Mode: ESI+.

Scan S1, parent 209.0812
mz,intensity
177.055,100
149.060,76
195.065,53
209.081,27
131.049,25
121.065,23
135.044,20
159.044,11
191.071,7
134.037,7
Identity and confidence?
The ion is C11H13O4+. Eluted at 168 s.
Peak formulas, by exact mass: m/z 121.065 C8H9O+; m/z 131.049 C9H7O+; m/z 135.044 C8H7O2+; m/z 149.060 C9H9O2+; m/z 159.044 C10H7O2+; m/z 177.055 C10H9O3+; m/z 191.071 C11H11O3+; m/z 195.065 C10H11O4+; m/z 209.081 C11H13O4+ precursor

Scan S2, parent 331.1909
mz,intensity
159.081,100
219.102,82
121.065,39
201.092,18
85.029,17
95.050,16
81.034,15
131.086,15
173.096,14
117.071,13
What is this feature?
The ion is C20H27O4+. Eluted at 270 s.
Peak formulas, by exact mass: m/z 81.034 C5H5O+; m/z 85.029 C4H5O2+; m/z 95.050 C6H7O+; m/z 117.071 C9H9+; m/z 121.065 C8H9O+; m/z 131.086 C10H11+; m/z 159.081 C11H11O+; m/z 173.096 C12H13O+; m/z 201.092 C13H13O2+; m/z 219.102 C13H15O3+

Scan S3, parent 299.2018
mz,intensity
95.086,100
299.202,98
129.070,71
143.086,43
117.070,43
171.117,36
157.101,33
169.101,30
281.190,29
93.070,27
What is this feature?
The ion is C20H27O2+. Eluted at 292 s.
Peak formulas, by exact mass: m/z 93.070 C7H9+; m/z 95.086 C7H11+; m/z 117.070 C9H9+; m/z 129.070 C10H9+; m/z 143.086 C11H11+; m/z 157.101 C12H13+; m/z 169.101 C13H13+; m/z 171.117 C13H15+; m/z 281.190 C20H25O+; m/z 299.202 C20H27O2+ precursor

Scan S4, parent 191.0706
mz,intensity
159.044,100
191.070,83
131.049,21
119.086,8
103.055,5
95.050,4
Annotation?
Level 3: related to the [M+H-H2O]+ ion of Sinapyl alcohol, COc1cc(C=CCO)cc(OC)c1O, with -H2 (-2.0157 Da). That gives C11H11O3+. The scaffold is a hypothesis. Eluted at 96 s.
Peak formulas, by exact mass: m/z 95.050 C6H7O+; m/z 103.055 C8H7+; m/z 119.086 C9H11+; m/z 131.049 C9H7O+; m/z 159.044 C10H7O2+; m/z 191.070 C11H11O3+ precursor

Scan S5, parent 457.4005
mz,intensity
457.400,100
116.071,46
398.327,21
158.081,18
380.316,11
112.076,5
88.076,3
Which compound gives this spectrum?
The ion is C26H53N2O4+. Eluted at 298 s.
Peak formulas, by exact mass: m/z 88.076 C4H10NO+; m/z 112.076 C6H10NO+; m/z 116.071 C5H10NO2+; m/z 158.081 C7H12NO3+; m/z 380.316 C23H42NO3+; m/z 398.327 C23H44NO4+; m/z 457.400 C26H53N2O4+ precursor

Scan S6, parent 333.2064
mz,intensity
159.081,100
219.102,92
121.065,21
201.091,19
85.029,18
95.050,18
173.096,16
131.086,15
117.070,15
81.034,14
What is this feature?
The ion is C20H29O4+. Eluted at 281 s.
Peak formulas, by exact mass: m/z 81.034 C5H5O+; m/z 85.029 C4H5O2+; m/z 95.050 C6H7O+; m/z 117.070 C9H9+; m/z 121.065 C8H9O+; m/z 131.086 C10H11+; m/z 159.081 C11H11O+; m/z 173.096 C12H13O+; m/z 201.091 C13H13O2+; m/z 219.102 C13H15O3+

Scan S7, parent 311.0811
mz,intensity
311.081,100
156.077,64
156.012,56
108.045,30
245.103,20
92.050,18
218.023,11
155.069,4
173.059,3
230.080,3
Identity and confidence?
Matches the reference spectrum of Sulfadimethoxine. Formula C12H14N4O4S, ion [M+H]+, structure COc1cc(NS(=O)(=O)c2ccc(N)cc2)nc(OC)n1. Eluted at 243 s.
Peak formulas, by exact mass: m/z 92.050 C6H6N+ (piece *c1ccc(N)cc1); m/z 108.045 C6H6NO+; m/z 156.012 C6H6NO2S+ (piece *S(=O)(=O)c1ccc(N)cc1); m/z 156.077 C6H10N3O2+ (piece *Nc1cc(OC)nc(OC)n1); m/z 218.023 C6H8N3O4S+ (piece *S(=O)(=O)Nc1cc(OC)nc(OC)n1); m/z 245.103 C12H13N4O2+; m/z 311.081 C12H15N4O4S+ precursor

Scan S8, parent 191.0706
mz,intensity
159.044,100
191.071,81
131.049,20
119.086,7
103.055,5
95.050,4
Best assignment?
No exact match. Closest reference: Sinapyl alcohol, COc1cc(C=CCO)cc(OC)c1O ([M+H-H2O]+ 193.0859), shifted by -2.0157 (-H2). That gives C11H11O3+. The formula is firmer than the structure. Eluted at 132 s.
Peak formulas, by exact mass: m/z 95.050 C6H7O+; m/z 103.055 C8H7+; m/z 119.086 C9H11+; m/z 131.049 C9H7O+; m/z 159.044 C10H7O2+; m/z 191.071 C11H11O3+ precursor

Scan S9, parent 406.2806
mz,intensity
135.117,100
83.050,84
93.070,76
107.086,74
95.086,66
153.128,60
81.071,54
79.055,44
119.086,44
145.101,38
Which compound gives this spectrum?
Level 4: C20H36O7 | [M+NH4]+. Eluted at 287 s.
Peak formulas, by exact mass: m/z 79.055 C6H7+; m/z 81.071 C6H9+; m/z 83.050 C5H7O+; m/z 93.070 C7H9+; m/z 95.086 C7H11+; m/z 107.086 C8H11+; m/z 119.086 C9H11+; m/z 135.117 C10H15+; m/z 145.101 C11H13+; m/z 153.128 C10H17O+

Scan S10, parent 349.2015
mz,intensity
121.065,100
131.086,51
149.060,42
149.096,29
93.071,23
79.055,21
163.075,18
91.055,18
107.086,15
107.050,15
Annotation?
The ion is C20H29O5+. Eluted at 261 s.
Peak formulas, by exact mass: m/z 79.055 C6H7+; m/z 91.055 C7H7+; m/z 93.071 C7H9+; m/z 107.050 C7H7O+; m/z 107.086 C8H11+; m/z 121.065 C8H9O+; m/z 131.086 C10H11+; m/z 149.060 C9H9O2+; m/z 149.096 C10H13O+; m/z 163.075 C10H11O2+

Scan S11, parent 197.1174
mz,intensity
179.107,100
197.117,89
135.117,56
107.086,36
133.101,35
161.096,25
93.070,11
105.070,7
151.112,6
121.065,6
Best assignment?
Level 2: Loliolide | C11H16O3 | [M+H]+ | C1(O)CC(C)(C)C2=CC(=O)OC2(C)C1. Eluted at 216 s.
Peak formulas, by exact mass: m/z 93.070 C7H9+; m/z 105.070 C8H9+; m/z 107.086 C8H11+; m/z 121.065 C8H9O+; m/z 133.101 C10H13+; m/z 135.117 C10H15+; m/z 151.112 C10H15O+; m/z 161.096 C11H13O+; m/z 179.107 C11H15O2+; m/z 197.117 C11H17O3+ precursor

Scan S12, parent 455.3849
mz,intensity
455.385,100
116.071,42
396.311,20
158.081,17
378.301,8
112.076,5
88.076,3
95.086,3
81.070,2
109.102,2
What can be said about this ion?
The ion is C26H51N2O4+. Eluted at 284 s.
Peak formulas, by exact mass: m/z 81.070 C6H9+; m/z 88.076 C4H10NO+; m/z 95.086 C7H11+; m/z 109.102 C8H13+; m/z 112.076 C6H10NO+; m/z 116.071 C5H10NO2+; m/z 158.081 C7H12NO3+; m/z 378.301 C23H40NO3+; m/z 396.311 C23H42NO4+; m/z 455.385 C26H51N2O4+ precursor

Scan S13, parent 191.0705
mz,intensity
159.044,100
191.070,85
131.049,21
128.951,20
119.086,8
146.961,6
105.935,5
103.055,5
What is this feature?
The ion is C11H11O3+. Eluted at 50 s.
Peak formulas, by exact mass: m/z 103.055 C8H7+; m/z 119.086 C9H11+; m/z 131.049 C9H7O+; m/z 159.044 C10H7O2+; m/z 191.070 C11H11O3+ precursor

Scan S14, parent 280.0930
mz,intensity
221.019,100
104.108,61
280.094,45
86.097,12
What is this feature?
[M+Na]+ of C8H20NO6P: Glycero-3-phosphocholine, C[N+](C)(C)CCOP(=O)([O-])OCC(O)CO. Eluted at 37 s.
Peak formulas, by exact mass: m/z 86.097 C5H12N+; m/z 104.108 C5H14NO+ choline; m/z 221.019 C5H11NaO6P+ (piece *CCOP(=O)([O-])OCC(O)CO); m/z 280.094 C8H20NNaO6P+ precursor
Possible structures for C8H20NO6P [M+Na]+ (probability): 0.98 Glycero-3-phosphocholine, C[N+](C)(C)CCOP(=O)([O-])OCC(O)CO; 0.02 something else

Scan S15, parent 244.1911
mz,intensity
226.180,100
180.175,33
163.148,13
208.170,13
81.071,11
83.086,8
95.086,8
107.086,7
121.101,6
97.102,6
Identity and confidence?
C13H26NO3+; most likely C13H25NO3 as [M+H]+. No structure assigned. Class: Fatty Acyls. Eluted at 260 s.
Peak formulas, by exact mass: m/z 81.071 C6H9+; m/z 83.086 C6H11+; m/z 95.086 C7H11+; m/z 97.102 C7H13+; m/z 107.086 C8H11+; m/z 121.101 C9H13+; m/z 163.148 C12H19+; m/z 180.175 C12H22N+; m/z 208.170 C13H22NO+; m/z 226.180 C13H24NO2+
Possible structures for C13H25NO3 [M+H]+ (probability): 0.21 13-amino-13-oxotridecanoic acid, NC(=O)CCCCCCCCCCCC(=O)O (in silico); 0.79 something else

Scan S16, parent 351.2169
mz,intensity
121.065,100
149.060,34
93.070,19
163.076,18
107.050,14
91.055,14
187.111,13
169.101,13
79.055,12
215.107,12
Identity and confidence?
The ion is C20H31O5+. Eluted at 280 s.
Peak formulas, by exact mass: m/z 79.055 C6H7+; m/z 91.055 C7H7+; m/z 93.070 C7H9+; m/z 107.050 C7H7O+; m/z 121.065 C8H9O+; m/z 149.060 C9H9O2+; m/z 163.076 C10H11O2+; m/z 169.101 C13H13+; m/z 187.111 C13H15O+

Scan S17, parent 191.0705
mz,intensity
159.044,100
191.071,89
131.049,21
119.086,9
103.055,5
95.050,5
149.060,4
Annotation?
The ion is C11H11O3+. Eluted at 198 s.
Peak formulas, by exact mass: m/z 95.050 C6H7O+; m/z 103.055 C8H7+; m/z 119.086 C9H11+; m/z 131.049 C9H7O+; m/z 149.060 C9H9O2+; m/z 159.044 C10H7O2+; m/z 191.071 C11H11O3+ precursor

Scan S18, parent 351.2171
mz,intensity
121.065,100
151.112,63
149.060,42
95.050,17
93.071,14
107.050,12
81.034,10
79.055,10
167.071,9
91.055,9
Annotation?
The ion is C20H31O5+. Eluted at 252 s.
Peak formulas, by exact mass: m/z 79.055 C6H7+; m/z 81.034 C5H5O+; m/z 91.055 C7H7+; m/z 93.071 C7H9+; m/z 95.050 C6H7O+; m/z 107.050 C7H7O+; m/z 121.065 C8H9O+; m/z 149.060 C9H9O2+; m/z 151.112 C10H15O+; m/z 167.071 C9H11O3+

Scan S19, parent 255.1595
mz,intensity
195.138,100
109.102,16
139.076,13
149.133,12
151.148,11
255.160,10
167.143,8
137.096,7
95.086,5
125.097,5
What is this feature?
C14H23O4+; most likely C14H22O4 as [M+H]+. No structure assigned. Eluted at 289 s.
Peak formulas, by exact mass: m/z 95.086 C7H11+; m/z 109.102 C8H13+; m/z 125.097 C8H13O+; m/z 137.096 C9H13O+; m/z 139.076 C8H11O2+; m/z 149.133 C11H17+; m/z 151.148 C11H19+; m/z 167.143 C11H19O+; m/z 195.138 C12H19O2+; m/z 255.160 C14H23O4+ precursor

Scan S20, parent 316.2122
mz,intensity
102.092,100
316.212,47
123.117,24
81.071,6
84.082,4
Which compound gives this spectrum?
C16H30NO5+; most likely C16H29NO5 as [M+H]+. No structure assigned. Class: Fatty Acyls. Eluted at 155 s.
Peak formulas, by exact mass: m/z 81.071 C6H9+; m/z 84.082 C5H10N+; m/z 102.092 C5H12NO+; m/z 123.117 C9H15+; m/z 316.212 C16H30NO5+ precursor
Possible structures for C16H29NO5 [M+H]+ (probability): 0.11 COC(=O)CCC(=O)OCCN1C(C)(C)CC(O)CC1(C)C; 0.03 CC1(C)CC(OC(=O)CCCC(=O)O)CC(C)(C)N1CCO (in silico); 0.03 COC(=O)CCC(=O)OC1CC(C)(C)N(CCO)C(C)(C)C1 (in silico); 0.83 something else

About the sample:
Species: Stachytarpheta cayennensis
Mass spectrometer: Q Exactive
This injection: extract: methanol-water (4:1); latitude and longitude as deposited: 21.64 N, 158.07 W; material: plant; method: C18 reverse phase, positive mode, Q Exactive
Dataset: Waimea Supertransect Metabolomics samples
